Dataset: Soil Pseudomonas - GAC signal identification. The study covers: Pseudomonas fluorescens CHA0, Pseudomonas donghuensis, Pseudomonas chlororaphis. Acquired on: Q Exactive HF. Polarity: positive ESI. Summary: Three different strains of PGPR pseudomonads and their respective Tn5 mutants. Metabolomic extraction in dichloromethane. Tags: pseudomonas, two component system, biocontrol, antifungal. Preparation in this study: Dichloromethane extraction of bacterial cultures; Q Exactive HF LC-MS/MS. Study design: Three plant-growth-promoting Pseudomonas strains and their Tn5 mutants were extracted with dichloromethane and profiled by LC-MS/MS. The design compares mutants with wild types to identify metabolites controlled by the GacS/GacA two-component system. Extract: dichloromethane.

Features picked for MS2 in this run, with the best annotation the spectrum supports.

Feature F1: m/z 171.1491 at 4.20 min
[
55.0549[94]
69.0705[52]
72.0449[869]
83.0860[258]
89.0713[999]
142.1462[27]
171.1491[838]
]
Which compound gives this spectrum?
Likely formula C9H18N2O ([M+H]+, ion C9H19N2O+). (p = 0.90).
Assigned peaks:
- 171.1491: C9H19N2O+ (precursor)
- 89.0713: C3H9N2O+ loss of C6H10
- 83.0860: C6H11+ loss of C3H8N2O
- 72.0449: C3H6NO+ loss of C6H13N
- 69.0705: C5H9+
- 55.0549: C4H7+
Chance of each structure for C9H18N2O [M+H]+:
- 0.28 3-Cyclohexyl-1,1-dimethylurea, CN(C)C(=O)NC1CCCCC1
- 0.72 something else

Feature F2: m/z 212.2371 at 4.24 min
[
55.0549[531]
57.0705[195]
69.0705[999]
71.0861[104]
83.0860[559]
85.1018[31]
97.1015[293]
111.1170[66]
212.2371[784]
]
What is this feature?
Composition C14H30N+; not identified further. (p = 1.00).
Assigned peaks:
- 212.2371: C14H30N+ (precursor)
- 111.1170: C8H15+
- 97.1015: C7H13+
- 83.0860: C6H11+
- 71.0861: C5H11+
- 69.0705: C5H9+
- 57.0705: C4H9+
- 55.0549: C4H7+

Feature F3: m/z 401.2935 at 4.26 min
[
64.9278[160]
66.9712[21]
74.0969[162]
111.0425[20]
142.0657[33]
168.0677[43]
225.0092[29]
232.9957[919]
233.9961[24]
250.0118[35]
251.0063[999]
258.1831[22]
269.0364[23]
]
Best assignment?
No confident match or formula.

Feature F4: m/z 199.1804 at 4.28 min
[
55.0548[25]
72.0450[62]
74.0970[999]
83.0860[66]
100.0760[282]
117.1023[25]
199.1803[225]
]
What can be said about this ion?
Likely formula C11H22N2O ([M+H]+, ion C11H23N2O+). Likely class: Organic carbonic acids and derivatives. (p = 0.96).
Assigned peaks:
- 199.1803: C11H23N2O+ (precursor)
- 100.0760: C5H10NO+ loss of C6H13N
- 83.0860: C6H11+
- 74.0970: C4H12N+
- 72.0450: C3H6NO+
Chance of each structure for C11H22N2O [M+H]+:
- 0.20 3-cyclohexyl-1,1-diethylurea, CCN(CC)C(=O)NC1CCCCC1
- 0.80 something else

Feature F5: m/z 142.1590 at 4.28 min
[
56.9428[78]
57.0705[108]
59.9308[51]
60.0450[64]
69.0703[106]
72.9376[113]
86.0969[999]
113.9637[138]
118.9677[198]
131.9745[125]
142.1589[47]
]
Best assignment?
Composition C9H20N+; not identified further. (p = 1.00).
Assigned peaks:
- 142.1589: C9H20N+ (precursor)
- 86.0969: C5H12N+ loss of C4H8
- 69.0703: C5H9+ loss of C4H11N
- 57.0705: C4H9+ loss of C5H11N

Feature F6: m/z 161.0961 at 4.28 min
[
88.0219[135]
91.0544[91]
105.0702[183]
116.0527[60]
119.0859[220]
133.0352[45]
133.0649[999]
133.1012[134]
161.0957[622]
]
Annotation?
Composition C11H13O+; not identified further. (p = 1.00).
Assigned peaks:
- 161.0957: C11H13O+ (precursor)
- 133.1012: C10H13+ loss of CO
- 133.0649: C9H9O+ loss of C2H4
- 119.0859: C9H11+ loss of C2H2O
- 105.0702: C8H9+ loss of C3H4O
- 91.0544: C7H7+ loss of C4H6O

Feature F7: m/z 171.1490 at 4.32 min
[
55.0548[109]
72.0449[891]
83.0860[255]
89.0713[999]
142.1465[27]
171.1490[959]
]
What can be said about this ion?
Likely formula C9H18N2O ([M+H]+, ion C9H19N2O+). (p = 0.91).
Assigned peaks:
- 171.1490: C9H19N2O+ (precursor)
- 89.0713: C3H9N2O+ loss of C6H10
- 83.0860: C6H11+ loss of C3H8N2O
- 72.0449: C3H6NO+ loss of C6H13N
- 55.0548: C4H7+
Chance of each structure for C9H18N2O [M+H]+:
- 0.28 3-Cyclohexyl-1,1-dimethylurea, CN(C)C(=O)NC1CCCCC1
- 0.72 something else

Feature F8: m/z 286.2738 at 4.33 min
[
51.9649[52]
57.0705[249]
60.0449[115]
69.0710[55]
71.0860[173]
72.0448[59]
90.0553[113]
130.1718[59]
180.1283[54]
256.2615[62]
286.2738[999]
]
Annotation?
Composition C17H36NO2+; not identified further. (p = 1.00).
Assigned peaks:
- 286.2738: C17H36NO2+ (precursor)
- 90.0553: C3H8NO2+
- 72.0448: C3H6NO+
- 71.0860: C5H11+
- 60.0449: C2H6NO+
- 57.0705: C4H9+

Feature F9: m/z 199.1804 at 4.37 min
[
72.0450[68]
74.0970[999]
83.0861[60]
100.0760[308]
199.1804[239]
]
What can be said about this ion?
Likely formula C11H22N2O ([M+H]+, ion C11H23N2O+). Likely class: Organic carbonic acids and derivatives. (p = 0.96).
Assigned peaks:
- 199.1804: C11H23N2O+ (precursor)
- 100.0760: C5H10NO+ loss of C6H13N
- 83.0861: C6H11+
- 74.0970: C4H12N+
- 72.0450: C3H6NO+
Chance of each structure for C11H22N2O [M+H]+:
- 0.20 3-cyclohexyl-1,1-diethylurea, CCN(CC)C(=O)NC1CCCCC1
- 0.80 something else

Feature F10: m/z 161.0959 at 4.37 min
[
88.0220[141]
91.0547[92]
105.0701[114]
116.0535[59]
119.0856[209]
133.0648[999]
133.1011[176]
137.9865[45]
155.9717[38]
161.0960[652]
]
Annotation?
Composition C11H13O+; not identified further. (p = 1.00).
Assigned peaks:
- 161.0960: C11H13O+ (precursor)
- 133.1011: C10H13+ loss of CO
- 133.0648: C9H9O+ loss of C2H4
- 119.0856: C9H11+ loss of C2H2O
- 105.0701: C8H9+ loss of C3H4O
- 91.0547: C7H7+ loss of C4H6O

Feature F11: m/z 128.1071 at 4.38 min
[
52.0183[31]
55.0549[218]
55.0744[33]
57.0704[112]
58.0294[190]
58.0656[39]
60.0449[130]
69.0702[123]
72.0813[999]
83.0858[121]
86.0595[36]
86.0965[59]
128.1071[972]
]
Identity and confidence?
Composition C7H14NO+; not identified further. (p = 0.97).
Assigned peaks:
- 128.1071: C7H14NO+ (precursor)
- 86.0965: C5H12N+ loss of C2H2O
- 83.0858: C6H11+ loss of CH3NO
- 72.0813: C4H10N+ loss of C3H4O
- 69.0702: C5H9+ loss of C2H5NO
- 60.0449: C2H6NO+ loss of C5H8
- 58.0294: C2H4NO+ loss of C5H10
- 57.0704: C4H9+ loss of C3H5NO
- 55.0549: C4H7+ loss of C3H7NO

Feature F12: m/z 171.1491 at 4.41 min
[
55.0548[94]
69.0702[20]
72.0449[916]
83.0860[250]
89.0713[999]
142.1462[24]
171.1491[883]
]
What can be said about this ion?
Likely formula C9H18N2O ([M+H]+, ion C9H19N2O+). (p = 0.90).
Assigned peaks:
- 171.1491: C9H19N2O+ (precursor)
- 89.0713: C3H9N2O+ loss of C6H10
- 83.0860: C6H11+ loss of C3H8N2O
- 72.0449: C3H6NO+ loss of C6H13N
- 55.0548: C4H7+
Chance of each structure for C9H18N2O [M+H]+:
- 0.28 3-Cyclohexyl-1,1-dimethylurea, CN(C)C(=O)NC1CCCCC1
- 0.72 something else

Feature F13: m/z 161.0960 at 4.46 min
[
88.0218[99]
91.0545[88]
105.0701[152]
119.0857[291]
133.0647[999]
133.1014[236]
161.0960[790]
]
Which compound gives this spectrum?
Composition C11H13O+; not identified further. (p = 1.00).
Assigned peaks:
- 161.0960: C11H13O+ (precursor)
- 133.1014: C10H13+ loss of CO
- 133.0647: C9H9O+ loss of C2H4
- 119.0857: C9H11+ loss of C2H2O
- 105.0701: C8H9+ loss of C3H4O
- 91.0545: C7H7+ loss of C4H6O

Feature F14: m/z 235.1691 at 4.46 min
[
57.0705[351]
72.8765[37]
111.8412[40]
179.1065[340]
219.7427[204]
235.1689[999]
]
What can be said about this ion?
Likely formula C15H22O2 ([M+H]+, ion C15H23O2+). (p = 0.90).
Assigned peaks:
- 235.1689: C15H23O2+ (precursor)
- 179.1065: C11H15O2+ loss of C4H8
- 57.0705: C4H9+
Chance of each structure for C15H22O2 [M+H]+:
- 0.36 3,5-Ditert-butyl-4-hydroxybenzaldehyde, CC(C)(C)c1cc(C=O)cc(C(C)(C)C)c1O
- 0.05 3,5-Di-tert-butylsalicylaldehyde, CC(C)(C)c1cc(C=O)c(O)c(C(C)(C)C)c1
- 0.59 something else

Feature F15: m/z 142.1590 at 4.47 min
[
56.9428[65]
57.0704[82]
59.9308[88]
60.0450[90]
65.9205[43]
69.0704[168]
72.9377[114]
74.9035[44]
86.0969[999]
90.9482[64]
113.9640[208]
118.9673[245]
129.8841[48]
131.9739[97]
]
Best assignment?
Composition C9H20N+; not identified further. (p = 1.00).
Assigned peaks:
- 86.0969: C5H12N+ loss of C4H8
- 69.0704: C5H9+ loss of C4H11N
- 57.0704: C4H9+ loss of C5H11N

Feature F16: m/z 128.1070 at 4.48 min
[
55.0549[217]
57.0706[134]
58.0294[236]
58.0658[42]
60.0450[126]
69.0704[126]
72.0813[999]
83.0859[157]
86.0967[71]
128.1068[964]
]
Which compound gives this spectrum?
Composition C7H14NO+; not identified further. (p = 0.97).
Assigned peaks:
- 128.1068: C7H14NO+ (precursor)
- 86.0967: C5H12N+ loss of C2H2O
- 83.0859: C6H11+ loss of CH3NO
- 72.0813: C4H10N+ loss of C3H4O
- 69.0704: C5H9+ loss of C2H5NO
- 60.0450: C2H6NO+ loss of C5H8
- 58.0658: C3H8N+ loss of C4H6O
- 58.0294: C2H4NO+ loss of C5H10
- 57.0706: C4H9+ loss of C3H5NO
- 55.0549: C4H7+ loss of C3H7NO

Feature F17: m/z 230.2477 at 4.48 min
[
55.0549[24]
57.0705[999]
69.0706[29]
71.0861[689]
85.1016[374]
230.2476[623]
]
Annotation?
Composition C14H32NO+; not identified further. (p = 1.00).
Assigned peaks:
- 230.2476: C14H32NO+ (precursor)
- 85.1016: C6H13+
- 71.0861: C5H11+
- 57.0705: C4H9+

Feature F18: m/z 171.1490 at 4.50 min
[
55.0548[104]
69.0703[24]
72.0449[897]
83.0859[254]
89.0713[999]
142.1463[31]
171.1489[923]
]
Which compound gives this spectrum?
Likely formula C9H18N2O ([M+H]+, ion C9H19N2O+). (p = 0.90).
Assigned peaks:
- 171.1489: C9H19N2O+ (precursor)
- 89.0713: C3H9N2O+ loss of C6H10
- 83.0859: C6H11+ loss of C3H8N2O
- 72.0449: C3H6NO+ loss of C6H13N
- 55.0548: C4H7+
Chance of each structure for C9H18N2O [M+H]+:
- 0.28 3-Cyclohexyl-1,1-dimethylurea, CN(C)C(=O)NC1CCCCC1
- 0.72 something else

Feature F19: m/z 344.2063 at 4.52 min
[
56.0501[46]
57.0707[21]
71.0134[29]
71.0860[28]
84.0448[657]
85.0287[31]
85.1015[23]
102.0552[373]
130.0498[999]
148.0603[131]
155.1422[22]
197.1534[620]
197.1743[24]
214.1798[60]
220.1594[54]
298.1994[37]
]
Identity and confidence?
Likely formula C17H29NO6 ([M+H]+, ion C17H30NO6+). Likely class: Carboxylic acids and derivatives. (p = 0.99).
Assigned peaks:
- 214.1798: C12H24NO2+
- 197.1534: C12H21O2+
- 148.0603: C5H10NO4+
- 130.0498: C5H8NO3+
- 102.0552: C4H8NO2+
- 84.0448: C4H6NO+
- 56.0501: C3H6N+
Chance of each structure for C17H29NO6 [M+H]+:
- 0.19 CCCCCCCCCC(=O)CC(=O)NC(CCC(=O)O)C(=O)O (in silico)
- 0.05 2-(2-oxododecanoylamino)pentanedioic acid, CCCCCCCCCCC(=O)C(=O)NC(CCC(=O)O)C(=O)O
- 0.76 something else

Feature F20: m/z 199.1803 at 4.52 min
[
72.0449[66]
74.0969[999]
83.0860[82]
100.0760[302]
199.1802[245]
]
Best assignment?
Likely formula C11H22N2O ([M+H]+, ion C11H23N2O+). (p = 0.96).
Assigned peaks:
- 199.1802: C11H23N2O+ (precursor)
- 100.0760: C5H10NO+ loss of C6H13N
- 83.0860: C6H11+
- 74.0969: C4H12N+
- 72.0449: C3H6NO+
Chance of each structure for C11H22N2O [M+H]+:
- 0.20 3-cyclohexyl-1,1-diethylurea, CCN(CC)C(=O)NC1CCCCC1
- 0.80 something else

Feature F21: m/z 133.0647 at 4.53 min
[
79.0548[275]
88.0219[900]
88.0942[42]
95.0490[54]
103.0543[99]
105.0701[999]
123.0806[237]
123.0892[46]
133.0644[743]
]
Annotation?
Composition C9H9O+; not identified further. (p = 1.00).
Assigned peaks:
- 133.0644: C9H9O+ (precursor)
- 105.0701: C8H9+ loss of CO
- 103.0543: C8H7+ loss of CH2O
- 95.0490: C6H7O+ loss of C3H2
- 79.0548: C6H7+ loss of C3H2O

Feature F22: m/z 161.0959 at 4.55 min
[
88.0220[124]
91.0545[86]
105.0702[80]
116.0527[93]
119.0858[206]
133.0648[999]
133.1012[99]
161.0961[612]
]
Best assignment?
Composition C11H13O+; not identified further. (p = 1.00).
Assigned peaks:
- 161.0961: C11H13O+ (precursor)
- 133.1012: C10H13+ loss of CO
- 133.0648: C9H9O+ loss of C2H4
- 119.0858: C9H11+ loss of C2H2O
- 105.0702: C8H9+ loss of C3H4O
- 91.0545: C7H7+ loss of C4H6O

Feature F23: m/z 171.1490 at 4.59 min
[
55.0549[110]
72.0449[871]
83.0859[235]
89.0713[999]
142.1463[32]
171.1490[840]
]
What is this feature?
Likely formula C9H18N2O ([M+H]+, ion C9H19N2O+). (p = 0.91).
Assigned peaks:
- 171.1490: C9H19N2O+ (precursor)
- 89.0713: C3H9N2O+ loss of C6H10
- 83.0859: C6H11+ loss of C3H8N2O
- 72.0449: C3H6NO+ loss of C6H13N
- 55.0549: C4H7+
Chance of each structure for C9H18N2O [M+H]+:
- 0.28 3-Cyclohexyl-1,1-dimethylurea, CN(C)C(=O)NC1CCCCC1
- 0.72 something else

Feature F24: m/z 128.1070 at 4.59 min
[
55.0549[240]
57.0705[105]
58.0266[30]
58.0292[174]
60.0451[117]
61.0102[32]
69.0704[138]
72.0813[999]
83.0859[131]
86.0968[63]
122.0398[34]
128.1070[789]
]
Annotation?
Composition C7H14NO+; not identified further. (p = 0.97).
Assigned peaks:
- 128.1070: C7H14NO+ (precursor)
- 86.0968: C5H12N+ loss of C2H2O
- 83.0859: C6H11+ loss of CH3NO
- 72.0813: C4H10N+ loss of C3H4O
- 69.0704: C5H9+ loss of C2H5NO
- 60.0451: C2H6NO+ loss of C5H8
- 58.0292: C2H4NO+ loss of C5H10
- 57.0705: C4H9+ loss of C3H5NO
- 55.0549: C4H7+ loss of C3H7NO

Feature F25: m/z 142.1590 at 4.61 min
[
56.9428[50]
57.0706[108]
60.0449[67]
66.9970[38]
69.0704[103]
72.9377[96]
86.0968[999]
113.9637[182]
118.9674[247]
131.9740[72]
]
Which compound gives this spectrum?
Composition C9H20N+; not identified further. (p = 1.00).
Assigned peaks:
- 86.0968: C5H12N+ loss of C4H8
- 69.0704: C5H9+ loss of C4H11N
- 57.0706: C4H9+ loss of C5H11N

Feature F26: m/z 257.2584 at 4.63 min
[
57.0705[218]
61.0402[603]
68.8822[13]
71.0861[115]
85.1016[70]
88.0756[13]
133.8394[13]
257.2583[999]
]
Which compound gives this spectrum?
Likely formula C15H32N2O ([M+H]+, ion C15H33N2O+). (p = 0.99).
Assigned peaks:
- 257.2583: C15H33N2O+ (precursor)
- 85.1016: C6H13+
- 71.0861: C5H11+
- 57.0705: C4H9+
Chance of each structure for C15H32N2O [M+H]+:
- 0.10 tetradecylurea, CCCCCCCCCCCCCCNC(N)=O
- 0.07 12-methyltridecylurea, CC(C)CCCCCCCCCCCNC(N)=O
- 0.07 N-methyl-N-tetradecylnitrous amide, CCCCCCCCCCCCCCN(C)N=O
- 0.76 something else

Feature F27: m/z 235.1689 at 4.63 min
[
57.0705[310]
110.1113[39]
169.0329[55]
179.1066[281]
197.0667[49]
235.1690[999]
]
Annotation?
Likely formula C15H22O2 ([M+H]+, ion C15H23O2+). (p = 0.90).
Assigned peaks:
- 235.1690: C15H23O2+ (precursor)
- 179.1066: C11H15O2+ loss of C4H8
- 57.0705: C4H9+
Chance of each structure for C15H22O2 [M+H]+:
- 0.36 3,5-Ditert-butyl-4-hydroxybenzaldehyde, CC(C)(C)c1cc(C=O)cc(C(C)(C)C)c1O
- 0.07 3,5-Di-tert-butylsalicylaldehyde, CC(C)(C)c1cc(C=O)c(O)c(C(C)(C)C)c1
- 0.57 something else

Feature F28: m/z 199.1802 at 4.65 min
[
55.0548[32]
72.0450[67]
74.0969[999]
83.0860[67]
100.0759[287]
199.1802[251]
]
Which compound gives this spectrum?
Likely formula C11H22N2O ([M+H]+, ion C11H23N2O+). (p = 0.96).
Assigned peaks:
- 199.1802: C11H23N2O+ (precursor)
- 100.0759: C5H10NO+ loss of C6H13N
- 83.0860: C6H11+
- 74.0969: C4H12N+
- 72.0450: C3H6NO+
Chance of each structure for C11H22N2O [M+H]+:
- 0.20 3-cyclohexyl-1,1-diethylurea, CCN(CC)C(=O)NC1CCCCC1
- 0.80 something else

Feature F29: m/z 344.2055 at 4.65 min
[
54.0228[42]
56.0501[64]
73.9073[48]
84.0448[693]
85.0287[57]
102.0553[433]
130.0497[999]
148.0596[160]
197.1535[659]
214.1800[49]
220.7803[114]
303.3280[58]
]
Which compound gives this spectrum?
Likely formula C17H29NO6 ([M+H]+, ion C17H30NO6+). (p = 0.99).
Assigned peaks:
- 214.1800: C12H24NO2+
- 197.1535: C12H21O2+
- 148.0596: C5H10NO4+
- 130.0497: C5H8NO3+
- 102.0553: C4H8NO2+
- 85.0287: C4H5O2+
- 84.0448: C4H6NO+
- 56.0501: C3H6N+
Chance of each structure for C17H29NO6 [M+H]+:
- 0.19 CCCCCCCCCC(=O)CC(=O)NC(CCC(=O)O)C(=O)O (in silico)
- 0.05 2-(2-oxododecanoylamino)pentanedioic acid, CCCCCCCCCCC(=O)C(=O)NC(CCC(=O)O)C(=O)O
- 0.76 something else
